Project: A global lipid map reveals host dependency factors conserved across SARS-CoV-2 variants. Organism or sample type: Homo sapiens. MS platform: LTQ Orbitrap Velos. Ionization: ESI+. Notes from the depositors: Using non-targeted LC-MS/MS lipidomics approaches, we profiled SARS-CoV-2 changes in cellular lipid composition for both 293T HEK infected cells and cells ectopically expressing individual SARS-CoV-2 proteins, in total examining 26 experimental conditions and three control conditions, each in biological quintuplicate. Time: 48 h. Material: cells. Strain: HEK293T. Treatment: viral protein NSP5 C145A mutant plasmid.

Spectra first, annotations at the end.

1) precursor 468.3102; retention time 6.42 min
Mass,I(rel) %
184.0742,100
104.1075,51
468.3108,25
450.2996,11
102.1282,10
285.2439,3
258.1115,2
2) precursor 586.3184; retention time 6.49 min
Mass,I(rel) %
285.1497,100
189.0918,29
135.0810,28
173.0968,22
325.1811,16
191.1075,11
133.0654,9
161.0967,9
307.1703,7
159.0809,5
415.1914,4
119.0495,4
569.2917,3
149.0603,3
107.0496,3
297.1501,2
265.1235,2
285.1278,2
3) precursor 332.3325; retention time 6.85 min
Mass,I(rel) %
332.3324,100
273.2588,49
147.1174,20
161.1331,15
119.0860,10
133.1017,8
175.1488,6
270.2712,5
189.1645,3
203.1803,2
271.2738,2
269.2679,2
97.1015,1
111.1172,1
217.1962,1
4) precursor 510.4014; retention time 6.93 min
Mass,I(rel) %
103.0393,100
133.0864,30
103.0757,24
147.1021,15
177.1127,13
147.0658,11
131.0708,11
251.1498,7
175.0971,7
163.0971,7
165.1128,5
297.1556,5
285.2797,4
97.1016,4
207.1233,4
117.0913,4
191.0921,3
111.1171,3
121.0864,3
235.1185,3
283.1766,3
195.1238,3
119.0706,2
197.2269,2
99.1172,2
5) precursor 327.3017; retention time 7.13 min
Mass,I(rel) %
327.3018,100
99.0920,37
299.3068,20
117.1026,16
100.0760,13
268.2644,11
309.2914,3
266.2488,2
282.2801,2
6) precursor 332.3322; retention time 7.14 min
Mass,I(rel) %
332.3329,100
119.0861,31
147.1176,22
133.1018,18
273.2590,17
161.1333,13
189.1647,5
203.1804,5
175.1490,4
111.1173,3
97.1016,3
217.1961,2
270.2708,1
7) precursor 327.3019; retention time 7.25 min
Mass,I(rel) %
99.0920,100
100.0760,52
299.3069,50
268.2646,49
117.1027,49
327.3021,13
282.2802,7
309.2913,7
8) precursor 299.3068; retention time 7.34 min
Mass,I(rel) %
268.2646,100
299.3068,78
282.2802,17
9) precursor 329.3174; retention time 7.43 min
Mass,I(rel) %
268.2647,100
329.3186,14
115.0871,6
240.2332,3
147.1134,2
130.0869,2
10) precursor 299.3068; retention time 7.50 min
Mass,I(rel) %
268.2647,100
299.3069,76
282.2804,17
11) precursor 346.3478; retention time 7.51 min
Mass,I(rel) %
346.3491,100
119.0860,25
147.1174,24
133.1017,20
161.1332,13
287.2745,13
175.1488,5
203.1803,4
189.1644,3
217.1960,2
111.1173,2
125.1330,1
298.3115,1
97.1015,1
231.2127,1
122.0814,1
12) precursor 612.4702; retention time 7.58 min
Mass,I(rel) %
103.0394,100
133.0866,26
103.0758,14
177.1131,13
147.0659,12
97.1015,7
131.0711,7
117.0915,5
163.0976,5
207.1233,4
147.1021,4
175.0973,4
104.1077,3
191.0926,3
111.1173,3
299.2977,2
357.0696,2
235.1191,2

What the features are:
1 (468.3102): Fragments are those of a lysophosphatidylcholine. Mass fits LPC 14:0, C22H46NO7P, as [M+H]+.
Peak assignments: 102.1282 C6H16N+ | 104.1075 C5H14NO+ | 184.0742 C5H15NO4P+ | 450.2996 C22H45NO6P+ (loss of H2O) | 468.3108 precursor
2 (586.3184): The ion is C36H44NO6+. Class: Benzene and substituted derivatives.
Peak assignments: 119.0495 C8H7O+ | 133.0654 C9H9O+ | 135.0810 C9H11O+ | 159.0809 C11H11O+ | 161.0967 C11H13O+ | 173.0968 C12H13O+ | 189.0918 C12H13O2+ | 191.1075 C12H15O2+ | 285.1497 C18H21O3+ | 307.1703 C21H23O2+ | 325.1811 C21H25O3+ | 415.1914 C27H27O4+
3 (332.3325): The ion is C23H42N+.
Peak assignments: 119.0860 C9H11+ | 133.1017 C10H13+ | 147.1174 C11H15+ | 161.1331 C12H17+ | 175.1488 C13H19+ | 189.1645 C14H21+ | 273.2588 C20H33+ (loss of C3H9N) | 332.3324 precursor
4 (510.4014): Likely formula C26H52O8 ([M+NH4]+, ion C26H56NO8+). Class: Carboxylic acids and derivatives.
Possible structures for C26H52O8 [M+NH4]+ (probability): 0.22 CCCCCCCCCCCCCCOCCOCCOCCOCCOCCOCC(=O)O | 0.78 something else
Peak assignments: 97.1016 C7H13+ | 103.0393 C4H7O3+ | 103.0757 C5H11O2+ | 131.0708 C6H11O3+ | 133.0864 C6H13O3+ | 147.0658 C6H11O4+ | 147.1021 C7H15O3+ | 163.0971 C7H15O4+ | 165.1128 C7H17O4+ | 175.0971 C8H15O4+ | 177.1127 C8H17O4+ | 251.1498 C11H23O6+ | 285.2797 C18H37O2+ | 297.1556 C12H25O8+
5 (327.3017): Likely formula C19H38N2O2 ([M+H]+, ion C19H39N2O2+).
Possible structures for C19H38N2O2 [M+H]+ (probability): 0.07 CCCCCCCCCCCCCC(=O)NCCCCNC=O (in silico) | 0.03 CCCCCCCCCCCCCC(=O)NCCCNC(C)=O (in silico) | 0.03 CCCCCCCCCCCCCC(=O)NCCCN(C)C=O (in silico) | 0.87 something else
Peak assignments: 99.0920 C5H11N2+ | 100.0760 C5H10NO+ | 117.1026 C5H13N2O+ | 266.2488 C17H32NO+ (loss of C2H7NO) | 268.2644 C17H34NO+ (loss of C2H5NO) | 282.2801 C18H36NO+ (loss of CH3NO) | 299.3068 C18H39N2O+ (loss of CO) | 309.2914 C19H37N2O+ (loss of H2O) | 327.3018 precursor
6 (332.3322): The ion is C23H42N+.
Peak assignments: 97.1016 C7H13+ | 111.1173 C8H15+ | 119.0861 C9H11+ | 133.1018 C10H13+ | 147.1176 C11H15+ | 161.1333 C12H17+ | 175.1490 C13H19+ | 189.1647 C14H21+ | 203.1804 C15H23+ | 217.1961 C16H25+ | 273.2590 C20H33+ (loss of C3H9N) | 332.3329 precursor
7 (327.3019): Likely formula C19H38N2O2 ([M+H]+, ion C19H39N2O2+).
Possible structures for C19H38N2O2 [M+H]+ (probability): 0.07 CCCCCCCCCCCCCC(=O)NCCCCNC=O (in silico) | 0.03 CCCCCCCCCCCCCC(=O)NCCCNC(C)=O (in silico) | 0.03 CCCCCCCCCCCCCC(=O)NCCCN(C)C=O (in silico) | 0.87 something else
Peak assignments: 99.0920 C5H11N2+ | 100.0760 C5H10NO+ | 117.1027 C5H13N2O+ | 268.2646 C17H34NO+ (loss of C2H5NO) | 282.2802 C18H36NO+ (loss of CH3NO) | 299.3069 C18H39N2O+ (loss of CO) | 309.2913 C19H37N2O+ (loss of H2O) | 327.3021 precursor
8 (299.3068): Likely formula C18H38N2O ([M+H]+, ion C18H39N2O+).
Possible structures for C18H38N2O [M+H]+ (probability): 0.42 N-[3-(methylamino)propyl]tetradecanamide, CCCCCCCCCCCCCC(=O)NCCCNC | 0.58 something else
Peak assignments: 268.2646 C17H34NO+ (loss of CH5N) | 282.2802 C18H36NO+ (loss of NH3) | 299.3068 precursor
9 (329.3174): The ion is C19H41N2O2+.
Possible structures for C19H40N2O2 [M+H]+ (probability): 0.27 N,N-dimethyl-3-(tetradecanoylamino)propan-1-amine oxide, CCCCCCCCCCCCCC(=O)NCCC[N+](C)(C)[O-] | 0.73 something else
Peak assignments: 115.0871 C5H11N2O+ | 268.2647 C17H34NO+ (loss of C2H7NO) | 329.3186 precursor
10 (299.3068): Likely formula C18H38N2O ([M+H]+, ion C18H39N2O+).
Possible structures for C18H38N2O [M+H]+ (probability): 0.39 N-[3-(methylamino)propyl]tetradecanamide, CCCCCCCCCCCCCC(=O)NCCCNC | 0.61 something else
Peak assignments: 268.2647 C17H34NO+ (loss of CH5N) | 282.2804 C18H36NO+ (loss of NH3) | 299.3069 precursor
11 (346.3478): The ion is C24H44N+.
Peak assignments: 111.1173 C8H15+ | 119.0860 C9H11+ | 125.1330 C9H17+ | 133.1017 C10H13+ | 147.1174 C11H15+ | 161.1332 C12H17+ | 175.1488 C13H19+ | 189.1644 C14H21+ | 203.1803 C15H23+ | 217.1960 C16H25+ | 287.2745 C21H35+ (loss of C3H9N) | 346.3491 precursor
12 (612.4702): Likely formula C31H62O10 ([M+NH4]+, ion C31H66NO10+). Class: Carboxylic acids and derivatives.
Possible structures for C31H62O10 [M+NH4]+ (probability): 0.14 CCCCCCCCCCCCCCCOCCOCCOCCOCCOCCOCCOCCOCC(=O)O | 0.05 CCCCCCCCCCCOCCOCCOCCOCCOCCOCCOCCOCC(=O)OC(C)(C)C (in silico) | 0.81 something else
Peak assignments: 97.1015 C7H13+ | 103.0394 C4H7O3+ | 103.0758 C5H11O2+ | 117.0915 C6H13O2+ | 131.0711 C6H11O3+ | 133.0866 C6H13O3+ | 147.0659 C6H11O4+ | 163.0976 C7H15O4+ | 177.1131 C8H17O4+ | 207.1233 C9H19O5+
